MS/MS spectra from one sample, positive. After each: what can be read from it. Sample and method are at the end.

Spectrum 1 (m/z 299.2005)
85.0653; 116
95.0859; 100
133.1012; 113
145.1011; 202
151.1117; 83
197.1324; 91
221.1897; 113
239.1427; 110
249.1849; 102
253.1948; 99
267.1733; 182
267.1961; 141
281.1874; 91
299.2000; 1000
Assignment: The ion is C20H27O2+. Confidence 1.00. Retention 650 s.
Peak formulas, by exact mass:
  m/z 299.2000 C20H27O2+ (precursor)
  m/z 253.1948 C19H25+ loss of CH2O2
  m/z 249.1849 C16H25O2+ loss of C4H2
  m/z 239.1427 C17H19O+ loss of C3H8O
  m/z 197.1324 C15H17+
  m/z 151.1117 C10H15O+
  m/z 145.1011 C11H13+
  m/z 133.1012 C10H13+
  m/z 95.0859 C7H11+
  m/z 85.0653 C5H9O+

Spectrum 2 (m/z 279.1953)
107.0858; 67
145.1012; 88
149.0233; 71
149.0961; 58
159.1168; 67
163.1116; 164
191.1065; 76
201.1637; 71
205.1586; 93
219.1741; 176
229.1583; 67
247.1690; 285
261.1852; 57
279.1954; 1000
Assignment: The ion is C17H27O3+. Confidence 1.00. Retention 647 s.
Peak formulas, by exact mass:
  m/z 279.1954 C17H27O3+ (precursor)
  m/z 261.1852 C17H25O2+ loss of H2O
  m/z 247.1690 C16H23O2+ loss of CH4O
  m/z 229.1583 C16H21O+ loss of CH6O2
  m/z 219.1741 C15H23O+ loss of C2H4O2
  m/z 205.1586 C14H21O+ loss of C3H6O2
  m/z 201.1637 C15H21+ loss of C2H6O3
  m/z 191.1065 C12H15O2+ loss of C5H12O
  m/z 163.1116 C11H15O+
  m/z 159.1168 C12H15+
  m/z 149.0961 C10H13O+
  m/z 145.1012 C11H13+
  m/z 107.0858 C8H11+

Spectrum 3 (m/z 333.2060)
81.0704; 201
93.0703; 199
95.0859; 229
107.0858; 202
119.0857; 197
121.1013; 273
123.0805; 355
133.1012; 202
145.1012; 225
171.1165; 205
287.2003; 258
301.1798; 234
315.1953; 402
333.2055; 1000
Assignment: The ion is C20H29O4+. Confidence 1.00. Retention 629 s.
Peak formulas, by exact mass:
  m/z 333.2055 C20H29O4+ (precursor)
  m/z 315.1953 C20H27O3+ loss of H2O
  m/z 301.1798 C19H25O3+ loss of CH4O
  m/z 287.2003 C19H27O2+ loss of CH2O2
  m/z 171.1165 C13H15+
  m/z 145.1012 C11H13+
  m/z 133.1012 C10H13+
  m/z 123.0805 C8H11O+
  m/z 121.1013 C9H13+
  m/z 119.0857 C9H11+
  m/z 107.0858 C8H11+
  m/z 95.0859 C7H11+
  m/z 93.0703 C7H9+
  m/z 81.0704 C6H9+

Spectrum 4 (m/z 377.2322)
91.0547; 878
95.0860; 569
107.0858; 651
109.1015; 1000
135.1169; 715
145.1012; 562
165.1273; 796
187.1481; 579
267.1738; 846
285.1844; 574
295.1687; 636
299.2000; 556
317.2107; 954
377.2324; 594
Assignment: The ion is C22H33O5+. Confidence 1.00. Retention 626 s.
Peak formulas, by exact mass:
  m/z 377.2324 C22H33O5+ (precursor)
  m/z 187.1481 C14H19+
  m/z 165.1273 C11H17O+
  m/z 145.1012 C11H13+
  m/z 135.1169 C10H15+
  m/z 109.1015 C8H13+
  m/z 107.0858 C8H11+
  m/z 95.0860 C7H11+
  m/z 91.0547 C7H7+

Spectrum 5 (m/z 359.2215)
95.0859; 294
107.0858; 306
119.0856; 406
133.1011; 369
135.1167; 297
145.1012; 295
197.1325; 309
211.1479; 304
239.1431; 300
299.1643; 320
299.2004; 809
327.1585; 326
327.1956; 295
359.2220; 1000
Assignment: The ion is C22H31O4+. Confidence 1.00. Retention 646 s.
Peak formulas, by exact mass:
  m/z 359.2220 C22H31O4+ (precursor)
  m/z 327.1956 C21H27O3+ loss of CH4O
  m/z 299.2004 C20H27O2+ loss of C2H4O2
  m/z 299.1643 C19H23O3+ loss of C3H8O
  m/z 239.1431 C17H19O+
  m/z 211.1479 C16H19+
  m/z 197.1325 C15H17+
  m/z 145.1012 C11H13+
  m/z 135.1167 C10H15+
  m/z 133.1011 C10H13+
  m/z 119.0856 C9H11+
  m/z 107.0858 C8H11+
  m/z 95.0859 C7H11+

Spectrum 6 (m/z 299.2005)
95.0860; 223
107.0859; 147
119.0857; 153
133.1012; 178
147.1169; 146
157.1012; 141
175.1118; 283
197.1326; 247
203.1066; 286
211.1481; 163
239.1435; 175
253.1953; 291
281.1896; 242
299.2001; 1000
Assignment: The ion is C20H27O2+. Confidence 1.00. Retention 629 s.
Peak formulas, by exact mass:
  m/z 299.2001 C20H27O2+ (precursor)
  m/z 253.1953 C19H25+ loss of CH2O2
  m/z 239.1435 C17H19O+ loss of C3H8O
  m/z 211.1481 C16H19+ loss of C4H8O2
  m/z 203.1066 C13H15O2+ loss of C7H12
  m/z 197.1326 C15H17+
  m/z 175.1118 C12H15O+
  m/z 157.1012 C12H13+
  m/z 147.1169 C11H15+
  m/z 133.1012 C10H13+
  m/z 119.0857 C9H11+
  m/z 107.0859 C8H11+
  m/z 95.0860 C7H11+

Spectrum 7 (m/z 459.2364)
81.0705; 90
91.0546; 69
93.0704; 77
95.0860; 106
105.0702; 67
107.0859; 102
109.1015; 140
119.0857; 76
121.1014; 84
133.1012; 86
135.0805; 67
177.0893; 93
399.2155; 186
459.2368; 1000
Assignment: C24H36NaO7+; most likely C24H36O7 as [M+Na]+. No structure assigned. Likely class: Prenol lipids. Confidence 0.95. Retention 628 s.
Peak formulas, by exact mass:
  m/z 459.2368 C24H36NaO7+ (precursor)
  m/z 399.2155 C22H32NaO5+ loss of C2H4O2
  m/z 177.0893 C9H14NaO2+
  m/z 135.0805 C9H11O+
  m/z 133.1012 C10H13+
  m/z 121.1014 C9H13+
  m/z 119.0857 C9H11+
  m/z 109.1015 C8H13+
  m/z 107.0859 C8H11+
  m/z 105.0702 C8H9+
  m/z 95.0860 C7H11+
  m/z 93.0704 C7H9+
  m/z 91.0546 C7H7+
  m/z 81.0705 C6H9+

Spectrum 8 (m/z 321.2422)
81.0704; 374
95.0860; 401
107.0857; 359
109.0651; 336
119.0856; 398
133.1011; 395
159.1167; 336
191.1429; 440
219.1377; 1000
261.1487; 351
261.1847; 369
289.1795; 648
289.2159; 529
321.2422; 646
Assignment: The ion is C20H33O3+. Confidence 1.00. Retention 640 s.
Peak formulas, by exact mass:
  m/z 321.2422 C20H33O3+ (precursor)
  m/z 261.1847 C17H25O2+ loss of C3H8O
  m/z 219.1377 C14H19O2+
  m/z 191.1429 C13H19O+
  m/z 159.1167 C12H15+
  m/z 133.1011 C10H13+
  m/z 119.0856 C9H11+
  m/z 109.0651 C7H9O+
  m/z 107.0857 C8H11+
  m/z 95.0860 C7H11+
  m/z 81.0704 C6H9+

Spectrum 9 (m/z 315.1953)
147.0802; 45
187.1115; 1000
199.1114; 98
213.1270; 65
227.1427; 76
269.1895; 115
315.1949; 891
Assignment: The ion is C20H27O3+. Likely class: Prenol lipids. Confidence 1.00. Retention 644 s.
Peak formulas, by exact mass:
  m/z 315.1949 C20H27O3+ (precursor)
  m/z 227.1427 C16H19O+ loss of C4H8O2
  m/z 213.1270 C15H17O+
  m/z 199.1114 C14H15O+
  m/z 187.1115 C13H15O+
  m/z 147.0802 C10H11O+

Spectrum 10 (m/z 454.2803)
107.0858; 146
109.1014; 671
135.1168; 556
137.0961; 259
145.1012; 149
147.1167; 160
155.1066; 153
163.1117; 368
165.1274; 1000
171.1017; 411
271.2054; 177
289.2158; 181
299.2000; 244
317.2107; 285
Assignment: C24H40NO7+; most likely C24H36O7 as [M+NH4]+. No structure assigned. Confidence 0.98. Retention 628 s.
Peak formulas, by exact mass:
  m/z 271.2054 C19H27O+
  m/z 171.1017 C9H15O3+
  m/z 165.1274 C11H17O+
  m/z 163.1117 C11H15O+
  m/z 155.1066 C9H15O2+
  m/z 147.1167 C11H15+
  m/z 145.1012 C11H13+
  m/z 137.0961 C9H13O+
  m/z 135.1168 C10H15+
  m/z 109.1014 C8H13+
  m/z 107.0858 C8H11+

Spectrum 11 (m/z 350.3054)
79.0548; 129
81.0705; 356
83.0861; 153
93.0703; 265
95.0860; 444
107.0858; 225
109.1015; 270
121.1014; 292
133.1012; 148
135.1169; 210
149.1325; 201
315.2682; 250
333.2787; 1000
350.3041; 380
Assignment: The ion is C22H40NO2+. Confidence 1.00. Retention 636 s.
Peak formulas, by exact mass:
  m/z 350.3041 C22H40NO2+ (precursor)
  m/z 333.2787 C22H37O2+ loss of NH3
  m/z 315.2682 C22H35O+ loss of H2O + NH3
  m/z 149.1325 C11H17+
  m/z 135.1169 C10H15+
  m/z 133.1012 C10H13+
  m/z 121.1014 C9H13+
  m/z 109.1015 C8H13+
  m/z 107.0858 C8H11+
  m/z 95.0860 C7H11+
  m/z 93.0703 C7H9+
  m/z 83.0861 C6H11+
  m/z 81.0705 C6H9+
  m/z 79.0548 C6H7+

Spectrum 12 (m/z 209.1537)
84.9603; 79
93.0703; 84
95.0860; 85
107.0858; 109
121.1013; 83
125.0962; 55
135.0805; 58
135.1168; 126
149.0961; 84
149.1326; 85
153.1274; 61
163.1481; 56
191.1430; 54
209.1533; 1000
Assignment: The ion is C13H21O2+. Confidence 1.00. Retention 628 s.
Peak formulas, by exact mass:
  m/z 209.1533 C13H21O2+ (precursor)
  m/z 191.1430 C13H19O+ loss of H2O
  m/z 163.1481 C12H19+ loss of CH2O2
  m/z 153.1274 C10H17O+ loss of C3H4O
  m/z 149.1326 C11H17+ loss of C2H4O2
  m/z 149.0961 C10H13O+ loss of C3H8O
  m/z 135.1168 C10H15+ loss of C3H6O2
  m/z 135.0805 C9H11O+ loss of C4H10O
  m/z 125.0962 C8H13O+ loss of C5H8O
  m/z 121.1013 C9H13+ loss of C4H8O2
  m/z 107.0858 C8H11+
  m/z 95.0860 C7H11+
  m/z 93.0703 C7H9+

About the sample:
Species named by the depositors: Microbiota
MS platform: Q Exactive
Method: Q Exactive
Material: coral reef dissolved organic matter
Project: 190325 TX CU18 MCSMAC MeOH H20 FA
